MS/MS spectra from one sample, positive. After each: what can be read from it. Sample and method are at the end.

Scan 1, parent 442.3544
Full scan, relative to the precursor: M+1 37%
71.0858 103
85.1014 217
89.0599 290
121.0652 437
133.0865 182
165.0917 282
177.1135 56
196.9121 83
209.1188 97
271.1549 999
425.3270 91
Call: Peaks explained: 271.1549 C14H23O5+, 121.0652 C8H9O+. The ion is C25H48NO5+. Retention time: 134 s. Collision energy 30.

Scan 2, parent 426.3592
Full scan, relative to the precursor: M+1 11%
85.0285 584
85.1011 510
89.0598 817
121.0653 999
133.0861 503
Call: Peaks explained: 121.0653 C8H9O+, 85.0285 C4H5O2+. The ion is C25H48NO4+. Retention time: 135 s. Collision energy 30.

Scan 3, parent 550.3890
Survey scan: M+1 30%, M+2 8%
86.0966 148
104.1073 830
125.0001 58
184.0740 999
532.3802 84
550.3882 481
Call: Main product ions: 184.0740 C5H15NO4P+, 125.0001 C2H6O4P+, 104.1073 C5H14NO+, 86.0966 C5H12N+. Level 3: LPC 20:1 | C28H56NO7P | [M+H]+. Double-bond position and branching are not determined. Retention time: 144 s. Collision energy 30.

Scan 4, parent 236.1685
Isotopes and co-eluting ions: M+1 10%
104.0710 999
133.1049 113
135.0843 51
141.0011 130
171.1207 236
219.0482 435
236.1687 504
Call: Not annotated. Retention time: 155 s. Collision energy 30.

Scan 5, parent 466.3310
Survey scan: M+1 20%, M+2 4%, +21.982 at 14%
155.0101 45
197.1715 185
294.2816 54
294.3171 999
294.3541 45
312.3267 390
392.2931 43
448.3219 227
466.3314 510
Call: Assigned ions: 312.3267 C20H42NO+, 294.3171 C20H40N+, 155.0101 C3H8O5P+. C23H49NO6P+; most likely C23H48NO6P as [M+H]+. No structure assigned. Retention time: 157 s. Collision energy 30.

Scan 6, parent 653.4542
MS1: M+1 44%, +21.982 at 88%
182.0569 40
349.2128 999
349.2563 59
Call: Unassigned. Retention time: 165 s. Collision energy 30.

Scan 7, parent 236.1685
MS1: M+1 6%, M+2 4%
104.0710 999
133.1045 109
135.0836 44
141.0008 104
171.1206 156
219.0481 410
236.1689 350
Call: No confident match or formula. Retention time: 166 s. Collision energy 30.

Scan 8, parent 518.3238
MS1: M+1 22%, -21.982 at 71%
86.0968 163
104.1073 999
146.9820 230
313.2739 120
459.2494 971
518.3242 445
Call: Losses: C3H9N (trimethylamine) to 459.2494. Diagnostic: 104.1073 choline. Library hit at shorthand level: LPC 16:0 | C24H50NO7P | [M+Na]+. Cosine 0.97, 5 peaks. Retention time: 171 s. Collision energy 30.

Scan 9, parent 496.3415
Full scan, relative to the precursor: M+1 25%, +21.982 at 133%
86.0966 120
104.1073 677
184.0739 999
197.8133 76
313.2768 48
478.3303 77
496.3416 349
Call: Peaks explained: 478.3303 C24H49NO6P+, 184.0739 C5H15NO4P+, 104.1073 C5H14NO+, 86.0966 C5H12N+. Lipid: LPC 16:0 (C24H50NO7P, [M+H]+). The spectrum gives chain length, not branching or attachment site. Retention time: 172 s. Collision energy 30.

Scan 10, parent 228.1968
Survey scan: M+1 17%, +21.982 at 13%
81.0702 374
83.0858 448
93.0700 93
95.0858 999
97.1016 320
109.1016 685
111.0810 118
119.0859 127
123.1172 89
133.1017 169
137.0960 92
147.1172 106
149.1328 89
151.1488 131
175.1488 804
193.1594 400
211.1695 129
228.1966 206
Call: Main product ions: 175.1488 C13H19+, 109.1016 C8H13+, 95.0858 C7H11+. The ion is C13H26NO2+. Likely class: Fatty Acyls. Retention time: 174 s. Collision energy 30.

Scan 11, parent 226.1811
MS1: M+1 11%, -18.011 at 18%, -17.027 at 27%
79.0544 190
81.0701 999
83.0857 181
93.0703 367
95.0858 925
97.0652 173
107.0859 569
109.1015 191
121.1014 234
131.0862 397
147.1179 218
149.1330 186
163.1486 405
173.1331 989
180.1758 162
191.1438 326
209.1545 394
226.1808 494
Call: Assigned ions: 173.1331 C13H17+, 81.0701 C6H9+. Level 3: related to the [M+H-H2O]+ ion of Brassylic acid, O=C(O)CCCCCCCCCCCC(=O)O, with +HN -O (-0.9840 Da). (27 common, 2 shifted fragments) Ion formula C13H24NO2+. Reads as O replaced by NH (such as acid to amide). The formula is firmer than the structure. Retention time: 174 s. Collision energy 30.

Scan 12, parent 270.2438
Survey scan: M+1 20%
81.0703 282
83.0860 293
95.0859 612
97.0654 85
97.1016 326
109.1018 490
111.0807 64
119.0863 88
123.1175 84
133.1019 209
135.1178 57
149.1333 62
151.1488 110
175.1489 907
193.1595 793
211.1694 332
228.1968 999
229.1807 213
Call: Peaks explained: 228.1968 C13H26NO2+, 193.1595 C13H21O+, 175.1489 C13H19+, 95.0859 C7H11+. The ion is C16H32NO2+. Retention time: 176 s. Collision energy 30.

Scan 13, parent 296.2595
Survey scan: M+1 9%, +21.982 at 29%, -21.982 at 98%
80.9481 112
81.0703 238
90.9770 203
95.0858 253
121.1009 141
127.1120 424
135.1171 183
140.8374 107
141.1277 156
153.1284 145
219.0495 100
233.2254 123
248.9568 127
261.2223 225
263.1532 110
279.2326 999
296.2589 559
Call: Main product ions: 279.2326 C18H31O2+, 127.1120 C8H15O+, 95.0858 C7H11+, 81.0703 C6H9+. The ion is C18H34NO2+. Retention time: 180 s. Collision energy 30.

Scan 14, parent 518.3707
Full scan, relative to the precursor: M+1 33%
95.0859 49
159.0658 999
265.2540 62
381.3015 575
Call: Main product ions: 381.3015 C23H41O4+, 159.0658 C7H11O4+. C27H52NO8+; most likely C27H48O8 as [M+NH4]+. No structure assigned. Retention time: 180 s. Collision energy 30.
Structure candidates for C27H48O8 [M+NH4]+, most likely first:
  2,3-diacetyloxypropyl 12-acetyloxyoctadecanoate, CCCCCCC(CCCCCCCCCCC(=O)OCC(COC(C)=O)OC(C)=O)OC(C)=O, p=0.45
  1,3-diacetyloxypropan-2-yl 12-acetyloxyoctadecanoate, CCCCCCC(CCCCCCCCCCC(=O)OC(COC(C)=O)COC(C)=O)OC(C)=O, p=0.07
  CCCCCCCC(CCCCCCCCCC(=O)OCC(COC(C)=O)OC(C)=O)OC(C)=O, p=0.06
  2,3-diacetyloxypropyl 9-acetyloxyoctadecanoate, CCCCCCCCCC(CCCCCCCC(=O)OCC(COC(C)=O)OC(C)=O)OC(C)=O, p=0.04
  1,3-diacetyloxypropan-2-yl 10-acetyloxyoctadecanoate, CCCCCCCCC(CCCCCCCCC(=O)OC(COC(C)=O)COC(C)=O)OC(C)=O, p=0.03
  other, p=0.35

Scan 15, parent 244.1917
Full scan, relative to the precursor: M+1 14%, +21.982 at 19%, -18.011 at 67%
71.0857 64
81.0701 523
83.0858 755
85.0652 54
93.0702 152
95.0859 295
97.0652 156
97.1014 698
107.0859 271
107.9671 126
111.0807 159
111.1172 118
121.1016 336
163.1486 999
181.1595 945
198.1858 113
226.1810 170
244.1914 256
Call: Assigned ions: 181.1595 C12H21O+, 163.1486 C12H19+. The ion is C13H26NO3+. Retention time: 183 s. Collision energy 30.

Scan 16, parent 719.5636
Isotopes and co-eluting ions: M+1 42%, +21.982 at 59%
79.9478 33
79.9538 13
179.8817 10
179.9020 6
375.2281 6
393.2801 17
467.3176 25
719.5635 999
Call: Unknown. Retention time: 184 s. Collision energy 30.

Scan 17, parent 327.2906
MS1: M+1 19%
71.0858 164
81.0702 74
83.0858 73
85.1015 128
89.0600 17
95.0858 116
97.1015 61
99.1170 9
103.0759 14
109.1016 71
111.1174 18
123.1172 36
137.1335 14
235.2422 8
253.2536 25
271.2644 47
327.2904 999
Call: Assigned ions: 109.1016 C8H13+, 95.0858 C7H11+, 85.1015 C6H13+, 83.0858 C6H11+, 81.0702 C6H9+, 71.0858 C5H11+. The ion is C20H39O3+. Retention time: 184 s. Collision energy 30.

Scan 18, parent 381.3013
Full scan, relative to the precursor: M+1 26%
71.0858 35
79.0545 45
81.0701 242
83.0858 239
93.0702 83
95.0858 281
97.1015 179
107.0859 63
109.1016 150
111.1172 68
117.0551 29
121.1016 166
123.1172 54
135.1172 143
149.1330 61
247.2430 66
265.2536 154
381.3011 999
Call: Assigned ions: 97.1015 C7H13+, 95.0858 C7H11+, 83.0858 C6H11+, 81.0701 C6H9+. The ion is C23H41O4+. Retention time: 191 s. Collision energy 30.

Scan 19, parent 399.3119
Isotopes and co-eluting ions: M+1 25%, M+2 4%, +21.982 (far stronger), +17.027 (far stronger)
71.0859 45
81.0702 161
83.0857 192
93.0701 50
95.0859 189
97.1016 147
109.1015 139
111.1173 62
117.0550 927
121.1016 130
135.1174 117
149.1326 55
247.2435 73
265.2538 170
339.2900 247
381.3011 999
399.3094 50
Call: Peaks explained: 381.3011 C23H41O4+, 339.2900 C21H39O3+, 265.2538 C18H33O+, 117.0550 C5H9O3+, 95.0859 C7H11+, 83.0857 C6H11+. Ion formula probably C23H43O5+. Retention time: 192 s. Collision energy 30.

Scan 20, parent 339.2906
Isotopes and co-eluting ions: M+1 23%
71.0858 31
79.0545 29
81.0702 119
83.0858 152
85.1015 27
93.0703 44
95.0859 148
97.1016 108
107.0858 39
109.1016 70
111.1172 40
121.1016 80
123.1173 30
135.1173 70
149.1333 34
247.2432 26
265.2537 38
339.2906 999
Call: Assigned ions: 121.1016 C9H13+, 109.1016 C8H13+, 97.1016 C7H13+, 95.0859 C7H11+, 83.0858 C6H11+, 81.0702 C6H9+. The ion is C21H39O3+. Possibly formed in the source. Retention time: 192 s. Collision energy 30.

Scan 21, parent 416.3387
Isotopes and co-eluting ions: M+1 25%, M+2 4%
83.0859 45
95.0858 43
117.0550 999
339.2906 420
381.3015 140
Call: Main product ions: 381.3015 C23H41O4+, 339.2906 C21H39O3+, 117.0550 C5H9O3+, 95.0858 C7H11+, 83.0859 C6H11+. The ion is C23H46NO5+. Retention time: 193 s. Collision energy 30.

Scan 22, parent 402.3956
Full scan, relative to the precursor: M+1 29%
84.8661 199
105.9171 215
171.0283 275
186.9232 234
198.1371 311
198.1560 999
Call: Unknown. Retention time: 198 s. Collision energy 30.

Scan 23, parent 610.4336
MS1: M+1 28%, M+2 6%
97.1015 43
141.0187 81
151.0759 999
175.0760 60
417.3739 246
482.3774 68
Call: Assigned ions: 417.3739 C28H49O2+, 175.0760 C11H11O2+, 151.0759 C9H11O2+, 141.0187 C6H5O4+, 97.1015 C7H13+. The ion is C34H60NO8+. Likely class: Prenol lipids. Retention time: 210 s. Collision energy 30.

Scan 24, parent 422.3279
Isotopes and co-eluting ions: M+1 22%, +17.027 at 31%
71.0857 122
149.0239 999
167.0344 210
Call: Main product ions: 167.0344 C8H7O4+, 149.0239 C8H5O3+, 71.0857 C5H11+. C25H44NO4+; most likely C25H40O4 as [M+NH4]+. No structure assigned. Likely class: Benzene and substituted derivatives. Retention time: 210 s. Collision energy 30.

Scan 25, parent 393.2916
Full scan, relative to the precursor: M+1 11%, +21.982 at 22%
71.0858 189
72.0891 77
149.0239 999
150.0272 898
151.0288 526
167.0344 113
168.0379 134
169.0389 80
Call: No confident match or formula. Retention time: 211 s. Collision energy 30.

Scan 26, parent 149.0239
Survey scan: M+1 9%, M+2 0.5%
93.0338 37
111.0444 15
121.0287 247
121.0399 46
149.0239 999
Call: The ion is C8H5O3+. Possibly formed in the source. Retention time: 211 s. Collision energy 30.

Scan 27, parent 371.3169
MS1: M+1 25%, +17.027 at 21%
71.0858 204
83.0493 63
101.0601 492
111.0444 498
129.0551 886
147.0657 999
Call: Fragment formulas: 147.0657 C6H11O4+, 129.0551 C6H9O3+, 111.0444 C6H7O2+. [M+H]+ of Di(2-ethylhexyl) adipate (C22H42O4); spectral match. CCCCC(CC)COC(=O)CCCCC(=O)OCC(CC)CCCC Isomers are not excluded. Retention time: 212 s. Collision energy 30.

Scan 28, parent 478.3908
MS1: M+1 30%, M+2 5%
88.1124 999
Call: The ion is C29H52NO4+. Likely class: Steroids and steroid derivatives. Retention time: 212 s. Collision energy 30.

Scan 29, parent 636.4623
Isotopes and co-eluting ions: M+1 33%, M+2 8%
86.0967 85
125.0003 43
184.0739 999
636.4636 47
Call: Fragments: 184.0739 C5H15NO4P+, 125.0003 C2H6O4P+, 86.0967 C5H12N+. Lipid PC 25:0 (C33H66NO8P, [M+H]+); chains and positions are not fixed. Retention time: 213 s. Collision energy 30.

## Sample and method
Organism or sample type: Homo sapiens
Acquired on: Thermo Q Exactive Plus Orbitrap
Study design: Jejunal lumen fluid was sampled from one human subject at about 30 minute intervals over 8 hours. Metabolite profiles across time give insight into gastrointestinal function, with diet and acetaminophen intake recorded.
Time: time point 3
Method: CSH, positive mode
Material: jejunum lumen supernatant
Sample metadata: factor: Time point 3
Study: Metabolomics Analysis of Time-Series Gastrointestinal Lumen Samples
